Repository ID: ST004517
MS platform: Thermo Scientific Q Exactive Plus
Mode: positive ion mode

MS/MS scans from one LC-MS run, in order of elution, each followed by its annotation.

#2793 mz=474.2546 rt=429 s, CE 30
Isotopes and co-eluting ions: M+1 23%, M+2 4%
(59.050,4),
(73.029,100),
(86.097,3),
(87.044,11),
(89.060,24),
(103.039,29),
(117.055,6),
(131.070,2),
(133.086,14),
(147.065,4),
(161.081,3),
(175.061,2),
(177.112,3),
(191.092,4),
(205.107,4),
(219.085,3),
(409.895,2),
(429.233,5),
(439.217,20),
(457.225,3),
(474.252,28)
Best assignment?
C19H40NO12+; most likely C19H36O12 as [M+NH4]+. No structure assigned. Class: Carboxylic acids and derivatives. Confidence 0.91.
Possible structures for C19H36O12 [M+NH4]+ (probability): O=COCCOCCOCCOCCOCCOCCOCCOCCOCC(=O)O (in silico) (0.16); none of these (0.84)
Assigned peaks: 73.029 = C3H5O2+; 87.044 = C4H7O2+; 89.060 = C4H9O2+; 103.039 = C4H7O3+; 117.055 = C5H9O3+; 191.092 = C8H15O5+; 429.233 = C18H37O11+ (loss of CH3NO); 439.217 = C19H35O11+ (loss of H2O + NH3); 474.252 = C19H40NO12+ (precursor)

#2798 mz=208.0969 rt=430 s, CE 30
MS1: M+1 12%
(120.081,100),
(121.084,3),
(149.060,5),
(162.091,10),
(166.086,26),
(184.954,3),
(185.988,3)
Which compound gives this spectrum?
Best structure, with high confidence: N-acetylphenylalanine, CC(=O)NC(Cc1ccccc1)C(=O)O (C11H13NO3, [M+H]+). Class: Carboxylic acids and derivatives. Confidence 0.90.
Possible structures for C11H13NO3 [M+H]+ (probability): N-acetylphenylalanine, CC(=O)NC(Cc1ccccc1)C(=O)O (0.90); none of these (0.10)
Assigned peaks: 120.081 = C8H10N+ phenylalanine immonium; 149.060 = C9H9O2+ (piece *C(Cc1ccccc1)C(=O)O); 162.091 = C10H12NO+ (loss of CH2O2); 166.086 = C9H12NO2+ (loss of C2H2O)

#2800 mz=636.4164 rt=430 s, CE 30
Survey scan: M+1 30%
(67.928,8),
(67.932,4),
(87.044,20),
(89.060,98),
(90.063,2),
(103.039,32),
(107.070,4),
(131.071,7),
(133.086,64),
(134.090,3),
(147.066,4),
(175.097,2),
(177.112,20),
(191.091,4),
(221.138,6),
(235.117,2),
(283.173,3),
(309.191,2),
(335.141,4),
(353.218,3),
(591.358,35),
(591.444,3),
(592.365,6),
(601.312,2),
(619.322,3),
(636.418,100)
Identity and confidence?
C28H62NO14+; most likely C28H58O14 as [M+NH4]+. No structure assigned. Class: Organooxygen compounds. Confidence 0.90.
Possible structures for C28H58O14 [M+NH4]+ (probability): CCOCCOCCOCCOCCOCCOCCOCCOCCOCCOCCOCCOCCOCCO (0.19); OCCOCCOCCOCCOCCOCCOCCCCOCCOCCOCCOCCOCCOCCO (in silico) (0.13); none of these (0.68)
Assigned peaks: 87.044 = C4H7O2+; 89.060 = C4H9O2+; 103.039 = C4H7O3+; 131.071 = C6H11O3+; 147.066 = C6H11O4+; 177.112 = C8H17O4+; 191.091 = C8H15O5+; 221.138 = C10H21O5+; 591.358 = C26H55O14+ (loss of C2H7N); 636.418 = C28H62NO14+ (precursor)

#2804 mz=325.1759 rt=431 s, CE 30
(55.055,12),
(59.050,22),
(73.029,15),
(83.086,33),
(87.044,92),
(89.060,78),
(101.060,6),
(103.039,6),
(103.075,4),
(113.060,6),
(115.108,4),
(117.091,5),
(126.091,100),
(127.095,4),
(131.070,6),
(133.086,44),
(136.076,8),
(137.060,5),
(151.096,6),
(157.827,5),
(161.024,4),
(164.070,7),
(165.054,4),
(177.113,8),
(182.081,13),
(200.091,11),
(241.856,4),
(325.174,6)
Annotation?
The ion is C16H25N2O5+. Another ion of the same compound would help confirm this. Confidence 0.95.
Assigned peaks: 55.055 = C4H7+; 59.050 = C3H7O+; 73.029 = C3H5O2+; 83.086 = C6H11+; 87.044 = C4H7O2+; 89.060 = C4H9O2+; 101.060 = C5H9O2+; 103.039 = C4H7O3+; 103.075 = C5H11O2+; 113.060 = C6H9O2+; 117.091 = C6H13O2+; 126.091 = C7H12NO+ (loss of C9H13NO4); 131.070 = C6H11O3+ (loss of C10H14N2O2); 136.076 = C8H10NO+ (loss of C8H15NO4); 137.060 = C8H9O2+ (loss of C8H16N2O3); 151.096 = C6H15O4+ (loss of C10H10N2O); 164.070 = C9H10NO2+ (loss of C7H15NO3); 177.113 = C8H17O4+ (loss of C8H8N2O); 182.081 = C9H12NO3+ (loss of C7H13NO2); 200.091 = C9H14NO4+ (loss of C7H11NO); 325.174 = C16H25N2O5+ (precursor)

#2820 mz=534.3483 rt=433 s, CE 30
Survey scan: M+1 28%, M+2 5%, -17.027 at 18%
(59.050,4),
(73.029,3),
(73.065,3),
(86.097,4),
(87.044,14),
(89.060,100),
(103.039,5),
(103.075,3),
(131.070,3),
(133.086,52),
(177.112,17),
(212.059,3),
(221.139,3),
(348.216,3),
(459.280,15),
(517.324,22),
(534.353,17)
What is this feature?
C23H52NO12+; most likely C23H48O12 as [M+NH4]+. No structure assigned. Class: Organooxygen compounds. Confidence 0.98.
Possible structures for C23H48O12 [M+NH4]+ (probability): CC(O)COCCOCCOCCOCCOCCOCCOCCOCCOCCOCCO (0.30); COCCOCCOCCOCCOCCOCCOCCOCCOCCOCCOCCO (0.28); OCCCOCCOCCOCCOCCOCCOCCOCCOCCOCCOCCO (0.12); CC(CO)OCCOCCOCCOCCOCCOCCOCCOCCOCCOCCO (in silico) (0.03); none of these (0.27)
Assigned peaks: 59.050 = C3H7O+; 87.044 = C4H7O2+; 89.060 = C4H9O2+; 103.039 = C4H7O3+; 177.112 = C8H17O4+; 459.280 = C20H43O11+ (loss of C3H9NO); 517.324 = C23H49O12+ (loss of NH3); 534.353 = C23H52NO12+ (precursor)

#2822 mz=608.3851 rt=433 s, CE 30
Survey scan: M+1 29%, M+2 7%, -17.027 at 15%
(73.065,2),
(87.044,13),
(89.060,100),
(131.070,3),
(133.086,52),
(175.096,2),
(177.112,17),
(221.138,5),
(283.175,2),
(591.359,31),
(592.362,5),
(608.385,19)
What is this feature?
Level 2: HO-PEG13-OH | C26H54O14 | [M+NH4]+ | OCCOCCOCCOCCOCCOCCOCCOCCOCCOCCOCCOCCOCCO.
Assigned peaks: 73.065 = C4H9O+; 87.044 = C4H7O2+; 89.060 = C4H9O2+ (piece *CCOCCO); 177.112 = C8H17O4+ (piece *CCOCCOCCOCCO); 221.138 = C10H21O5+ (piece *CCOCCOCCOCCOCCO); 608.385 = C26H58NO14+ (precursor)

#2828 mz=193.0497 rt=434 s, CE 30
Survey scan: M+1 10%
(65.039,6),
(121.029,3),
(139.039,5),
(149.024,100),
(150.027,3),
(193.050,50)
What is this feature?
The ion is C10H9O4+. Possibly formed in the source. Confidence 1.00.
Assigned peaks: 65.039 = C5H5+ (loss of C5H4O4); 139.039 = C7H7O3+ (loss of C3H2O); 149.024 = C8H5O3+ (loss of C2H4O); 193.050 = C10H9O4+ (precursor)

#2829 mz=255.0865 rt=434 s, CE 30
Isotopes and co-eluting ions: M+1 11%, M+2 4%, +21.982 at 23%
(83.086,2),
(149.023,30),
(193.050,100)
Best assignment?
C12H15O6+; most likely C12H14O6 as [M+H]+. No structure assigned. Class: Benzene and substituted derivatives. Confidence 0.99.
Possible structures for C12H14O6 [M+H]+ (probability): Bis(2-Hydroxyethyl) terephthalate, O=C(OCCO)c1ccc(C(=O)OCCO)cc1 (0.31); bis(2-hydroxyethyl) benzene-1,2-dicarboxylate, O=C(OCCO)c1ccccc1C(=O)OCCO (0.16); none of these (0.53)
Assigned peaks: 149.023 = C8H5O3+ (loss of C4H10O3); 193.050 = C10H9O4+ (loss of C2H6O2)

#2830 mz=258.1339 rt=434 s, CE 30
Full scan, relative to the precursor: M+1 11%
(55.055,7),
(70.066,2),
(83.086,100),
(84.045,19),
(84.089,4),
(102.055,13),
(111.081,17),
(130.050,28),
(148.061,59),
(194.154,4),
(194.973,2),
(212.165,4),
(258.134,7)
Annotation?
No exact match. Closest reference: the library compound, CCCC=CC(=O)NC(CCC(=O)O)C(=O)O ([M+H]+ 244.1179), shifted by +14.0157 (+CH2). So [M+H]+ of C12H19NO5. The scaffold is a hypothesis.
Assigned peaks: 70.066 = C4H8N+ (loss of C8H12O5); 83.086 = C6H11+ (loss of C6H9NO5); 84.045 = C4H6NO+ (loss of C8H14O4); 102.055 = C4H8NO2+ (loss of C8H12O3); 111.081 = C7H11O+ (loss of C5H9NO4); 130.050 = C5H8NO3+ (loss of C7H12O2); 148.061 = C5H10NO4+ (loss of C7H10O); 258.134 = C12H20NO5+ (precursor)

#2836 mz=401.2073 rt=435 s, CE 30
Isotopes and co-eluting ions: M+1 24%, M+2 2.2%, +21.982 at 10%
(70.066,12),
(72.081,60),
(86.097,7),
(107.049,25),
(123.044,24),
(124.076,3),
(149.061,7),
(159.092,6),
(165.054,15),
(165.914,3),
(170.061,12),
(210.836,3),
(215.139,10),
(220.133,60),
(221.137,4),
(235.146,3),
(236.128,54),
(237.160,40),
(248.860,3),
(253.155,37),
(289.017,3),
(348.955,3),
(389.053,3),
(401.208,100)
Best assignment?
C22H29N2O5+; most likely C22H28N2O5 as [M+H]+. No structure assigned. Class: Phenols. Confidence 0.97.
Possible structures for C22H28N2O5 [M+H]+ (probability): O=C(CCc1ccc(O)cc1)NCCCCNC(=O)CCc1ccc(O)c(O)c1 (in silico) (0.21); none of these (0.79)
Assigned peaks: 70.066 = C4H8N+; 72.081 = C4H10N+; 86.097 = C5H12N+; 107.049 = C7H7O+; 123.044 = C7H7O2+; 124.076 = C7H10NO+; 149.061 = C9H9O2+; 159.092 = C10H11N2+; 165.054 = C9H9O3+; 170.061 = C11H8NO+; 215.139 = C10H19N2O3+ (loss of C12H10O2); 220.133 = C13H18NO2+ (loss of C9H11NO3); 236.128 = C13H18NO3+ (loss of C9H11NO2); 237.160 = C13H21N2O2+ (loss of C9H8O3); 253.155 = C13H21N2O3+ (loss of C9H8O2); 401.208 = C22H29N2O5+ (precursor)

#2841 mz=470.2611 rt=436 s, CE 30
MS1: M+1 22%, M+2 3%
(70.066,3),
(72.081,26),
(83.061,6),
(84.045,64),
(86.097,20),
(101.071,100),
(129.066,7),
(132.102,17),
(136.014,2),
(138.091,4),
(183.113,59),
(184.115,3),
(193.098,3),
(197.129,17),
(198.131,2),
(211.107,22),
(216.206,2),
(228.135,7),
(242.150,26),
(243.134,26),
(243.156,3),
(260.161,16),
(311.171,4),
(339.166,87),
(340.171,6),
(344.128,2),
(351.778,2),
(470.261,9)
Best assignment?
C21H36N5O7+; most likely C21H35N5O7 as [M+H]+. No structure assigned. Class: Polypeptides. Confidence 0.96.
Assigned peaks: 72.081 = C4H10N+; 83.061 = C4H7N2+; 84.045 = C4H6NO+; 86.097 = C5H12N+; 101.071 = C4H9N2O+; 129.066 = C5H9N2O2+; 132.102 = C6H14NO2+; 138.091 = C8H12NO+; 183.113 = C9H15N2O2+; 197.129 = C10H17N2O2+; 211.107 = C10H15N2O3+; 228.135 = C10H18N3O3+; 242.150 = C11H20N3O3+; 243.134 = C11H19N2O4+; 260.161 = C11H22N3O4+; 339.166 = C15H23N4O5+ (loss of C6H13NO2); 470.261 = C21H36N5O7+ (precursor)

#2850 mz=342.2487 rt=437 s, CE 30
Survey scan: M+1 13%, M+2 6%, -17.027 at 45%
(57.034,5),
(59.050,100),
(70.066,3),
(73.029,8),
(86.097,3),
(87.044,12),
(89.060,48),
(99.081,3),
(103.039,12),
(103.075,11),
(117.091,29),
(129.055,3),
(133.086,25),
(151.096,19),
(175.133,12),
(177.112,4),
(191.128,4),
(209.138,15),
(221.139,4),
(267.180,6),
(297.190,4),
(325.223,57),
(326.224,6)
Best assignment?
C15H36NO7+; most likely C15H32O7 as [M+NH4]+. No structure assigned. Class: Organooxygen compounds. Confidence 0.96.
Possible structures for C15H32O7 [M+NH4]+ (probability): OCCCOCCCOCCCOCCOCCOCCO (in silico) (0.13); CC(CO)OCC(C)OCC(C)OCCOCCOCCO (in silico) (0.03); none of these (0.84)
Assigned peaks: 57.034 = C3H5O+; 59.050 = C3H7O+; 73.029 = C3H5O2+; 87.044 = C4H7O2+; 89.060 = C4H9O2+; 103.039 = C4H7O3+; 103.075 = C5H11O2+; 117.091 = C6H13O2+; 151.096 = C6H15O4+ (loss of C9H21NO3); 175.133 = C9H19O3+ (loss of C6H17NO4); 177.112 = C8H17O4+ (loss of C7H19NO3); 209.138 = C9H21O5+ (loss of C6H15NO2); 267.180 = C12H27O6+ (loss of C3H9NO); 297.190 = C13H29O7+ (loss of C2H7N); 325.223 = C15H33O7+ (loss of NH3)
